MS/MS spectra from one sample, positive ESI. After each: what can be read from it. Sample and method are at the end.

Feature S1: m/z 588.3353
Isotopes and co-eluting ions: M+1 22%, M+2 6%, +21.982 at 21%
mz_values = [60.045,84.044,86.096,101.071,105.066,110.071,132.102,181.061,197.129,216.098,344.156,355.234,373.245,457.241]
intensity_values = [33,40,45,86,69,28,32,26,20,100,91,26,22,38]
C25H46N7O9+; most likely C25H45N7O9 as [M+H]+. No structure assigned. Likely class: Carboxylic acids and derivatives. (p = 0.99). Retention 433 s. Collision energy 32.

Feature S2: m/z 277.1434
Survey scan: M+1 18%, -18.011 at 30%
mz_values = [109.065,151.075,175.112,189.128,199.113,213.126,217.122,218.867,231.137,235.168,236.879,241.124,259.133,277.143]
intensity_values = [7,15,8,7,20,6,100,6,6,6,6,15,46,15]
Composition C16H21O4+; not identified further. (p = 0.99). Retention 427 s. Collision energy 32.

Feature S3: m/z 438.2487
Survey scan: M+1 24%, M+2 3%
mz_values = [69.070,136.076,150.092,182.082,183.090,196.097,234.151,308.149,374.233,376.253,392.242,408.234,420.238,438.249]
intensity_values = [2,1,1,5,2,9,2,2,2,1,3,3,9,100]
Composition C23H36NO7+; not identified further. (p = 0.98). Retention 429 s. Collision energy 32.

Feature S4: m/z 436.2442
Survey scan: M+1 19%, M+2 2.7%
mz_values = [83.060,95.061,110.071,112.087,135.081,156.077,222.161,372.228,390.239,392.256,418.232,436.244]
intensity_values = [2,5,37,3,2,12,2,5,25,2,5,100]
C22H34N3O6+; most likely C22H33N3O6 as [M+H]+. No structure assigned. (p = 0.86). Retention 420 s. Collision energy 32.

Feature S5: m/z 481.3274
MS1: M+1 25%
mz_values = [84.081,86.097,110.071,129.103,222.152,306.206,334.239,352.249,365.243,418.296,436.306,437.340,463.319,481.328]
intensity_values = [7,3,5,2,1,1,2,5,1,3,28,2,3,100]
Ion formula probably C26H45N2O6+. (p = 0.83). Retention 432 s. Collision energy 32.

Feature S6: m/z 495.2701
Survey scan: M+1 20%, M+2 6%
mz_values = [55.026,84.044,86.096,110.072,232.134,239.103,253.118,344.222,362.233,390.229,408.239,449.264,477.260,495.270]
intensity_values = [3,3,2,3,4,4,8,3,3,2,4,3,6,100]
Formula C25H38N2O8 ([M+H]+), rings plus double bonds: 8. No structure assigned. Retention 422 s. Collision energy 32.

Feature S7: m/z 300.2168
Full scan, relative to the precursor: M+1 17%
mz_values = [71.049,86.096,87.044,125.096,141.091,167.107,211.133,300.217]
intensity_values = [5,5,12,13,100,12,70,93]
Composition C16H30NO4+; not identified further. (p = 0.94). Retention 420 s. Collision energy 32.

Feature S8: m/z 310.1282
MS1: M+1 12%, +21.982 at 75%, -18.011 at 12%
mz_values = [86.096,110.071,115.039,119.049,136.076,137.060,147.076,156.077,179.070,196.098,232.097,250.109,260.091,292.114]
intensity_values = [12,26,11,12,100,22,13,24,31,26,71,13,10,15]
C15H20NO6+; most likely C15H19NO6 as [M+H]+. No structure assigned. (p = 0.97). Retention 434 s. Collision energy 32.
Candidates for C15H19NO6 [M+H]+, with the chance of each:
COC(=O)C(Cc1ccc(O)cc1)NC(=O)CCCC(=O)O (in silico) 12%
other 88%

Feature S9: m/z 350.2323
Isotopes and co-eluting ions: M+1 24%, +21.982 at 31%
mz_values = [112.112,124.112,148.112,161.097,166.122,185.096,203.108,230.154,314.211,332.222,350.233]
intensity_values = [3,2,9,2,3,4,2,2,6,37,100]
Composition C20H32NO4+; not identified further. (p = 0.99). Retention 425 s. Collision energy 32.

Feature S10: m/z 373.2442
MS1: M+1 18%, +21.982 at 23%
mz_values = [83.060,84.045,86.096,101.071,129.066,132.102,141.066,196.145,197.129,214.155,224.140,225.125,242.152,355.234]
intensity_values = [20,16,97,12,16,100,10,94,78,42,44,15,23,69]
Composition C17H33N4O5+; not identified further. Likely class: Carboxylic acids and derivatives. (p = 1.00). Retention 433 s. Collision energy 32.

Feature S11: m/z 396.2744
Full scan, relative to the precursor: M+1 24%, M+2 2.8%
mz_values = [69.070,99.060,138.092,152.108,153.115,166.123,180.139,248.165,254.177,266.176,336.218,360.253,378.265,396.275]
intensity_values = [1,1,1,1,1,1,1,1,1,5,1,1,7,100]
Composition C22H38NO5+; not identified further. (p = 0.99). Retention 429 s. Collision energy 32.

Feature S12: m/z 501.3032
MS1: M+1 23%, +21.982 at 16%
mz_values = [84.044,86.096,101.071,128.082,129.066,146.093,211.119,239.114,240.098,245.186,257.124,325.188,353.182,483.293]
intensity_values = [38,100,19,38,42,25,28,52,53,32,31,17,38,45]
C22H41N6O7+; most likely C22H40N6O7 as [M+H]+. No structure assigned. Likely class: Polypeptides. (p = 0.96). Retention 433 s. Collision energy 32.

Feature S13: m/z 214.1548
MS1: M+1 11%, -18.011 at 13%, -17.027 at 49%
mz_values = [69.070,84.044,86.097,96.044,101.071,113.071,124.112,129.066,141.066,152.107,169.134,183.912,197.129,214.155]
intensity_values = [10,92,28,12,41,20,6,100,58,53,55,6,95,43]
Composition C10H20N3O2+; not identified further. (p = 0.90). Retention 432 s. Collision energy 32.

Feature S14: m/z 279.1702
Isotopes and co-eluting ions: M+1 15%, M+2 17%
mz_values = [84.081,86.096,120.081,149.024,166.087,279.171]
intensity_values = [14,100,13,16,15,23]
Putatively H-Leu-Phe-OH (C15H22N2O3, [M+H]+): CC(C)CC(N)C(=O)NC(Cc1ccccc1)C(=O)O No standard was run, so an isomer is possible. Retention 434 s. Collision energy 32.

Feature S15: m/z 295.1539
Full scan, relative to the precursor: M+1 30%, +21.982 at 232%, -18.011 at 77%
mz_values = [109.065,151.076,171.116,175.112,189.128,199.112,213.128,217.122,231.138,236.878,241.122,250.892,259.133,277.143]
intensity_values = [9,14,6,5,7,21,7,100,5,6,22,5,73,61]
C16H23O5+; most likely C16H22O5 as [M+H]+. No structure assigned. (p = 0.92). Retention 425 s. Collision energy 32.

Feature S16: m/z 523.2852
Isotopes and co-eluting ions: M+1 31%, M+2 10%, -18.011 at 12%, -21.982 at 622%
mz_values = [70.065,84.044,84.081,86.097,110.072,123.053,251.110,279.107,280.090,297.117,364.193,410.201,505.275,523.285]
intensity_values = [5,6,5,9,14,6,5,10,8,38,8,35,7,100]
C22H40N6NaO7+; most likely C22H40N6O7 as [M+Na]+. No structure assigned. Another ion of the same compound would help confirm this. (p = 0.91). Retention 433 s. Collision energy 32.

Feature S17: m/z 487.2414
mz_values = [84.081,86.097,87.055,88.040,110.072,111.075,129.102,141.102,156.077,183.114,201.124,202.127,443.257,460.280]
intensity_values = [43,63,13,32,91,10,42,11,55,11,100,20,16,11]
Composition C24H36N2NaO7+; not identified further. Another ion of the same compound would help confirm this. (p = 0.97). Retention 419 s. Collision energy 32.

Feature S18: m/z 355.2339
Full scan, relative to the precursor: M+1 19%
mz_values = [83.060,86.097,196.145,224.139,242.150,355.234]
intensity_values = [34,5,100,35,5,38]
Ion formula probably C17H31N4O4+. (p = 0.79). Retention 430 s. Collision energy 32.

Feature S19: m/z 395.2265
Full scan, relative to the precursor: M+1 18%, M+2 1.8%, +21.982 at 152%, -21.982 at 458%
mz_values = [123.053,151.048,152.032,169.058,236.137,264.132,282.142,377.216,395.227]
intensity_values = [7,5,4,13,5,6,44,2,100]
C17H32N4NaO5+; most likely C17H32N4O5 as [M+Na]+. No structure assigned. (p = 0.99). Retention 430 s. Collision energy 32.

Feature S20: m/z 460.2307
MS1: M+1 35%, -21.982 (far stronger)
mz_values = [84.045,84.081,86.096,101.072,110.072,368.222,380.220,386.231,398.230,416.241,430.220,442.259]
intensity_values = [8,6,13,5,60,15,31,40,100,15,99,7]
Composition C23H35NNaO7+; not identified further. Another ion of the same compound would help confirm this. (p = 0.96). Retention 428 s. Collision energy 32.

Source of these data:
Species: Homo sapiens
Acquired on: Thermo Q Exactive HF-X Orbitrap
Clinical group: low semen quality
Birth outcome: Not-live birth
Material: seminal plasma
Sample: seminal quality: LSQ
Dataset: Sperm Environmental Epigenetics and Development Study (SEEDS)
